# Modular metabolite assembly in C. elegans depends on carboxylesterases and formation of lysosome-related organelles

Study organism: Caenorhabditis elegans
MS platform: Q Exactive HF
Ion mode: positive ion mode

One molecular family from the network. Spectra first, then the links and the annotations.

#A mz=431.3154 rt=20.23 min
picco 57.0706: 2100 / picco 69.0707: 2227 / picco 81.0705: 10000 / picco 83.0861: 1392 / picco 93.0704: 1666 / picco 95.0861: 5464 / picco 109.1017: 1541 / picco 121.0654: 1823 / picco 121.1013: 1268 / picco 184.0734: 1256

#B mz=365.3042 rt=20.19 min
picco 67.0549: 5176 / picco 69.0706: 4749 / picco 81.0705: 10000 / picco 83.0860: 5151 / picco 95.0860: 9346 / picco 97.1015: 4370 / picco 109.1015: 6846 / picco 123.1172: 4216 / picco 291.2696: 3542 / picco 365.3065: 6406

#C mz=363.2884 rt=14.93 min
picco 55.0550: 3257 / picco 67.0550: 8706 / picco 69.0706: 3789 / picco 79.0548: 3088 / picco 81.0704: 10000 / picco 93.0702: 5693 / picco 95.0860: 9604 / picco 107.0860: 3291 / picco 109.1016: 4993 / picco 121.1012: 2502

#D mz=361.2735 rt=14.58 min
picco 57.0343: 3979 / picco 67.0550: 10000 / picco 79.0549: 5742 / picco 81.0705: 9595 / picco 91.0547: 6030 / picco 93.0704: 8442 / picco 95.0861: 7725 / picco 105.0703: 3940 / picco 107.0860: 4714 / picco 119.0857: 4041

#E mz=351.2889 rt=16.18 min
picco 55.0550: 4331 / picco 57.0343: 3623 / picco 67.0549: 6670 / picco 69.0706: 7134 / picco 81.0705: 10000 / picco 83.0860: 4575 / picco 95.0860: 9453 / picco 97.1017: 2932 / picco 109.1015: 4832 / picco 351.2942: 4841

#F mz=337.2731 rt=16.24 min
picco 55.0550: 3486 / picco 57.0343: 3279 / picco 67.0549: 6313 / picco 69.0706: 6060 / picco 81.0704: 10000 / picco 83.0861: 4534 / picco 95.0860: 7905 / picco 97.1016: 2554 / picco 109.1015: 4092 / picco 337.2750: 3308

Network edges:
E = F +CH2 (14.0159)
D = F +C2 (24.0004)
B = F +C2H4 (28.0312)
A = F +C6H6O (94.0423)
C = E +C (11.9995)

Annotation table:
F: Fragment formulas: 95.0860 C7H11+, 81.0704 C6H9+, 67.0549 C5H7+. Lipid MG 18:2 (C21H38O4, [M+H-H2O]+); chains and positions are not fixed.
E: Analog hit: MG 18:1 | [M+H-H2O]+ | delta +12.0000 | +C. That gives C22H39O3+. The scaffold is a hypothesis.
D: Composition C23H37O3+; not identified further.
B: Assigned ions: 109.1015 C8H13+, 95.0860 C7H11+, 81.0705 C6H9+, 67.0549 C5H7+. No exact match. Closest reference: MG 16:1 ([M+H-H2O]+ 311.2581), shifted by +54.0470 (+C4H6). That gives C23H41O3+. The scaffold is a hypothesis.
A: Composition C27H43O4+; not identified further.
C: analog of E with +C: C23H39O3+ (level 3).
